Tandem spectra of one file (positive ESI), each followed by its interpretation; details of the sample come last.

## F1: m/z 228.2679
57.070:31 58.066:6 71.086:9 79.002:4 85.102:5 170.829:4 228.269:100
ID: The ion is C15H34N+. Confidence 1.00. It comes off at 3.8 min. Energy setting: 53.
Peak assignments: 228.269 precursor; 85.102 C6H13+; 71.086 C5H11+; 58.066 C3H8N+; 57.070 C4H9+

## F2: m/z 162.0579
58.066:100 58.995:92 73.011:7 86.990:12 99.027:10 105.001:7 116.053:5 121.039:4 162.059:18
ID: The ion is C6H12NO2S+. Confidence 1.00. It comes off at 3.6 min. Energy setting: 53.
Peak assignments: 162.059 precursor; 116.053 C5H10NS+ (loss of CH2O2); 105.001 C3H5O2S+ (loss of C3H7N); 99.027 C5H7S+ (loss of CH5NO2); 86.990 C3H3OS+ (loss of C3H9NO); 73.011 C3H5S+ (loss of C3H7NO2); 58.995 C2H3S+; 58.066 C3H8N+

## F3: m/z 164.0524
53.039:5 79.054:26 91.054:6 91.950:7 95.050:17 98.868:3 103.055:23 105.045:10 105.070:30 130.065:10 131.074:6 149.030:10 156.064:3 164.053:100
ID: The ion is C9H10NS+. Confidence 0.97. It comes off at 3.9 min. Energy setting: 53.
Peak assignments: 164.053 precursor; 149.030 C8H7NS+•; 131.074 C9H9N+•; 130.065 C9H8N+ (loss of H2S); 105.070 C8H9+ (loss of CHNS); 103.055 C8H7+ (loss of CH3NS); 91.054 C7H7+ (loss of C2H3NS); 79.054 C6H7+ (loss of C3H3NS); 53.039 C4H5+

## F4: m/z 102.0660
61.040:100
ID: The ion is C3H8N3O+. Confidence 1.00. It comes off at 4.1 min. Energy setting: 53.

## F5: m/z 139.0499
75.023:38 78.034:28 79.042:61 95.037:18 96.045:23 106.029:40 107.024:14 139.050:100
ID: The ion is C6H7N2O2+. Class: Pyridines and derivatives. Confidence 1.00. It comes off at 3.6 min. Energy setting: 53.
Peak assignments: 139.050 precursor; 107.024 C5H3N2O+ (loss of CH4O); 96.045 C5H6NO+ (loss of HNCO); 95.037 C5H5NO+•; 79.042 C5H5N+•; 78.034 C5H4N+ (loss of CH3NO2)

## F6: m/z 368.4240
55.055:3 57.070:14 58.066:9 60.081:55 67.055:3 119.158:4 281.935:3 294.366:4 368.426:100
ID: The ion is C25H54N+. Class: Organonitrogen compounds. Confidence 0.99. It comes off at 3.4 min. Energy setting: 53.
Peak assignments: 368.426 precursor; 60.081 C3H10N+; 58.066 C3H8N+; 57.070 C4H9+; 55.055 C4H7+

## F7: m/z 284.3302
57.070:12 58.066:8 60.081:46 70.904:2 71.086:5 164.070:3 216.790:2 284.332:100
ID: Ion C19H42N+, likely [M]+ of C19H42N; structure open. Confidence 0.99. It comes off at 3.5 min. Energy setting: 53.
Peak assignments: 284.332 precursor; 71.086 C5H11+; 60.081 C3H10N+; 58.066 C3H8N+; 57.070 C4H9+
Structure candidates for C19H42N [M]+, most likely first: cetrimonium, CCCCCCCCCCCCCCCC[N+](C)(C)C 0.17; not listed 0.83

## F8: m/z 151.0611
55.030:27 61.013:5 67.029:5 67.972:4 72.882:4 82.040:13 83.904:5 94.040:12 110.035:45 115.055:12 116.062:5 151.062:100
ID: The ion is C6H7N4O+. Confidence 1.00. It comes off at 3.7 min. Energy setting: 53.
Peak assignments: 151.062 precursor; 110.035 C4H4N3O+ (loss of C2H3N); 94.040 C4H4N3+ (loss of C2H3NO); 82.040 C3H4N3+ (loss of C3H3NO); 67.029 C3H3N2+ (loss of C3H4N2O); 55.030 C2H3N2+ (loss of C4H4N2O)

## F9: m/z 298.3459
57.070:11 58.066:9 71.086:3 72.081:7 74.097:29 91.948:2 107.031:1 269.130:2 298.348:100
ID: The ion is C20H44N+. Confidence 1.00. It comes off at 3.4 min. Energy setting: 53.
Peak assignments: 298.348 precursor; 74.097 C4H12N+; 72.081 C4H10N+; 71.086 C5H11+; 58.066 C3H8N+; 57.070 C4H9+

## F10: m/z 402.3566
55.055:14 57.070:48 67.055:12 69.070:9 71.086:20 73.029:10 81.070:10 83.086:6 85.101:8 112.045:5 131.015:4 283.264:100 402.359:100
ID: The ion is C23H48NO4+. Confidence 0.99. It comes off at 4.2 min. Energy setting: 53.
Peak assignments: 402.359 precursor; 283.264 C18H35O2+; 85.101 C6H13+; 83.086 C6H11+; 81.070 C6H9+; 73.029 C3H5O2+; 71.086 C5H11+; 69.070 C5H9+; 67.055 C5H7+; 57.070 C4H9+; 55.055 C4H7+

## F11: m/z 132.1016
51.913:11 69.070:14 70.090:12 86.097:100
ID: Ion C6H14NO2+, likely [M+H]+ of C6H13NO2; structure open. Class: Carboxylic acids and derivatives. Confidence 0.92. It comes off at 3.8 min. Energy setting: 53.
Peak assignments: 86.097 C5H12N+ (loss of CH2O2); 69.070 C5H9+ (loss of CH5NO2)
Structure candidates for C6H13NO2 [M+H]+, most likely first: Leucine, CC(C)CC(N)C(=O)O 0.34; Isoleucine, CCC(C)C(N)C(=O)O 0.14; Norleucine, CCCCC(N)C(=O)O 0.08; not listed 0.44

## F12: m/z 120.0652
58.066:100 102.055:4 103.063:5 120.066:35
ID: The ion is C4H10NO3+. Confidence 1.00. It comes off at 3.4 min. Energy setting: 53.
Peak assignments: 120.066 precursor; 102.055 C4H8NO2+ (loss of H2O); 58.066 C3H8N+ (loss of CH2O3)
Structure candidates for C4H9NO3 [M+H]+, most likely first: 2-hydroxy-N,N-dimethyl-2-oxoethanamine oxide, C[N+](C)([O-])CC(=O)O (in silico) 0.07; 2-[hydroxy(methyl)amino]propanoic acid, CC(C(=O)O)N(C)O (in silico) 0.04; not listed 0.89

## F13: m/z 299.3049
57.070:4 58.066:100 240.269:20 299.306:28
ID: The ion is C18H39N2O+. Confidence 0.99. It comes off at 4.3 min. Energy setting: 53.
Peak assignments: 299.306 precursor; 240.269 C16H34N+ (loss of C2H5NO); 58.066 C3H8N+

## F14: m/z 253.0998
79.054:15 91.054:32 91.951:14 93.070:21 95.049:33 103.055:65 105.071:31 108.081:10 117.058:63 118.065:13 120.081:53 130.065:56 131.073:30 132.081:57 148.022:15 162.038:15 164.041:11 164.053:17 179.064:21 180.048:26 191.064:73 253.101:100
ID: Ion C12H17N2O2S+, likely [M+H]+ of C12H16N2O2S; structure open. Confidence 0.92. It comes off at 4.2 min. Energy setting: 53.
Peak assignments: 253.101 precursor; 191.064 C10H11N2S+ (loss of C2H6O2); 180.048 C9H10NOS+ (loss of C3H7NO); 179.064 C9H11N2S+ (loss of C3H6O2); 164.053 C9H10NS+ (loss of C3H7NO2); 164.041 C8H8N2S+•; 162.038 C9H8NS+ (loss of C3H9NO2); 148.022 C8H6NS+; 132.081 C9H10N+; 131.073 C9H9N+•; 130.065 C9H8N+; 120.081 C8H10N+; 118.065 C8H8N+; 117.058 C8H7N+•; 108.081 C7H10N+; 105.071 C8H9+; 103.055 C8H7+; 95.049 C6H7O+; 93.070 C7H9+; 91.054 C7H7+; 79.054 C6H7+

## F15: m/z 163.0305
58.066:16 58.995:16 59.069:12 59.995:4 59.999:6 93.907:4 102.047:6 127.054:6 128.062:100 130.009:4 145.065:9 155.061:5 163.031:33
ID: The ion is C10H8Cl+. Possibly formed in the source. Confidence 0.96. It comes off at 3.4 min. Energy setting: 53.
Peak assignments: 163.031 precursor; 128.062 C10H8+•; 127.054 C10H7+ (loss of HCl)

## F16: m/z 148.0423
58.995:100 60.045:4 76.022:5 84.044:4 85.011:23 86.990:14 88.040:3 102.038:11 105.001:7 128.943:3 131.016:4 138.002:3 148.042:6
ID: The ion is C5H10NO2S+. Confidence 1.00. It comes off at 3.8 min. Energy setting: 53.
Peak assignments: 148.042 precursor; 131.016 C5H7O2S+ (loss of NH3); 105.001 C3H5O2S+ (loss of C2H5N); 102.038 C4H8NS+ (loss of CH2O2); 86.990 C3H3OS+ (loss of C2H7NO); 85.011 C4H5S+ (loss of CH5NO2); 76.022 C2H6NS+ (loss of C3H4O2); 60.045 C2H6NO+ (loss of C3H4OS); 58.995 C2H3S+ (loss of C3H7NO2)

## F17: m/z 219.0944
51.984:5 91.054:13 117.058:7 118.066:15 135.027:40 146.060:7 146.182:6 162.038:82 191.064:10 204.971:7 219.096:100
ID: Ion C12H15N2S+, likely [M+H]+ of C12H14N2S; structure open. Confidence 0.96. It comes off at 4.2 min. Energy setting: 53.
Peak assignments: 219.096 precursor; 191.064 C10H11N2S+ (loss of C2H4); 162.038 C9H8NS+ (loss of C3H7N); 135.027 C8H7S+ (loss of C4H8N2); 118.066 C8H8N+; 91.054 C7H7+

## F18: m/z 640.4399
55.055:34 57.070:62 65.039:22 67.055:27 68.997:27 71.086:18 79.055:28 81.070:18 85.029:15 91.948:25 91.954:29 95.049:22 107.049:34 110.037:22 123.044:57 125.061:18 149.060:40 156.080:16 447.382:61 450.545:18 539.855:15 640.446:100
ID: Ion C35H62NO9+, likely [M+NH4]+ of C35H58O9; structure open. Confidence 0.90. It comes off at 3.4 min. Energy setting: 53.
Peak assignments: 640.446 precursor; 149.060 C9H9O2+; 125.061 C7H9O2+; 123.044 C7H7O2+; 110.037 C6H6O2+•; 107.049 C7H7O+; 95.049 C6H7O+; 85.029 C4H5O2+; 81.070 C6H9+; 79.055 C6H7+; 71.086 C5H11+; 68.997 C3HO2+; 67.055 C5H7+; 65.039 C5H5+; 57.070 C4H9+; 55.055 C4H7+
Structure candidates for C35H58O9 [M+NH4]+, most likely first: CCCCCCCCCCCCCCCCCCCCCC(=O)Cc1cc(O)cc(OC2OC(C(=O)O)C(O)C(O)C2O)c1 (in silico) 0.22; not listed 0.78

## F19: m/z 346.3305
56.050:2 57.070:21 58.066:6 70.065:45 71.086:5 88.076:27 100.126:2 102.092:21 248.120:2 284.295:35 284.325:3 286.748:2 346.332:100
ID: The ion is C20H44NO3+. Confidence 1.00. It comes off at 4.2 min. Energy setting: 53.
Peak assignments: 346.332 precursor; 284.295 C18H38NO+ (loss of C2H6O2); 102.092 C5H12NO+; 88.076 C4H10NO+; 71.086 C5H11+; 70.065 C4H8N+; 58.066 C3H8N+; 57.070 C4H9+

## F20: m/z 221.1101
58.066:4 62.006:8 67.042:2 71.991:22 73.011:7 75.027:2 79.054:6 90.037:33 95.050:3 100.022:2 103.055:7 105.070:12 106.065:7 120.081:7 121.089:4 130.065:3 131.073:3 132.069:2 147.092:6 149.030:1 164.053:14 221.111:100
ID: Putatively Xylazine (C12H16N2S, [M+H]+): Cc1cccc(C)c1NC1=NCCCS1. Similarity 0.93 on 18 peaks. It comes off at 3.7 min. Energy setting: 53.
Peak assignments: 221.111 precursor; 164.053 C9H10NS+ (loss of C3H7N); 147.092 C9H11N2+ (loss of C3H6S); 130.065 C9H8N+ (loss of C3H9NS); 121.089 C8H11N+•; 120.081 C8H10N+ (*Nc1c(C)cccc1C); 106.065 C7H8N+; 105.070 C8H9+ (*c1c(C)cccc1C); 103.055 C8H7+; 100.022 C4H6NS+ (*C1=NCCCS1); 90.037 C3H8NS+; 75.027 C3H7S+; 73.011 C3H5S+; 71.991 C2H2NS+; 62.006 CH4NS+; 58.066 C3H8N+

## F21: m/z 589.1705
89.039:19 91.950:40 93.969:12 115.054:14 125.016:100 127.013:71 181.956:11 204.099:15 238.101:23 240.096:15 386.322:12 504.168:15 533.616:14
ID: No confident match or formula. It comes off at 3.3 min. Energy setting: 53.

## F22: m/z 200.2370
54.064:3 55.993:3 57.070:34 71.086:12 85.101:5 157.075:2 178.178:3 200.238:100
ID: The ion is C13H30N+. Confidence 1.00. It comes off at 4.0 min. Energy setting: 53.
Peak assignments: 200.238 precursor; 85.101 C6H13+; 71.086 C5H11+; 57.070 C4H9+

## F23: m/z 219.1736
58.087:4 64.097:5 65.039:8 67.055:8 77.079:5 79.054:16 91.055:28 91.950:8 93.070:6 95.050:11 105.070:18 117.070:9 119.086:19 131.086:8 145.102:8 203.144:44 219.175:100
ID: The ion is C15H23O+. Confidence 1.00. It comes off at 3.5 min. Energy setting: 53.
Peak assignments: 219.175 precursor; 203.144 C14H19O+ (loss of CH4); 145.102 C11H13+ (loss of C4H10O); 131.086 C10H11+ (loss of C5H12O); 119.086 C9H11+; 117.070 C9H9+; 105.070 C8H9+; 95.050 C6H7O+; 93.070 C7H9+; 91.055 C7H7+; 79.054 C6H7+; 67.055 C5H7+; 65.039 C5H5+

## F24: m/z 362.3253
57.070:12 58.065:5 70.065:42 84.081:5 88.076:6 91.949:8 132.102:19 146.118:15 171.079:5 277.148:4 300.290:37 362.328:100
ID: The ion is C20H44NO4+. Class: Organonitrogen compounds. Confidence 0.93. It comes off at 4.3 min. Energy setting: 53.
Peak assignments: 362.328 precursor; 300.290 C18H38NO2+ (loss of C2H6O2); 146.118 C7H16NO2+; 132.102 C6H14NO2+; 88.076 C4H10NO+; 84.081 C5H10N+; 70.065 C4H8N+; 58.065 C3H8N+; 57.070 C4H9+

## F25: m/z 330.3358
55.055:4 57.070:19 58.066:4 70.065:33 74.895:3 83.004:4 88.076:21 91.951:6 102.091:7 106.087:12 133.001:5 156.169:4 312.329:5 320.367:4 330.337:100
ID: The ion is C20H44NO2+. Confidence 1.00. It comes off at 4.2 min. Energy setting: 53.
Peak assignments: 330.337 precursor; 57.070 C4H9+; 55.055 C4H7+

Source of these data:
Organism or sample type: Rattus norvegicus
Mass spectrometer: Thermo Q Exactive Orbitrap
Preparation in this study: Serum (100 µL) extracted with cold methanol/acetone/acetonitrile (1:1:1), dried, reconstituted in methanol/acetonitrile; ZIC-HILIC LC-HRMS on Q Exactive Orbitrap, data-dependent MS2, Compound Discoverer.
Study design: Untargeted serum metabolomics of rats tested the effect of chronic social isolation, a depression model, and of chronic fluoxetine treatment. Group-housed control and isolated rats received fluoxetine or saline vehicle for 3 weeks.
Health: control (group housed)
Material: serum
Dose: 15 mg/kg/day
Treatment: fluoxetine
Time: 3 weeks treatment
Project: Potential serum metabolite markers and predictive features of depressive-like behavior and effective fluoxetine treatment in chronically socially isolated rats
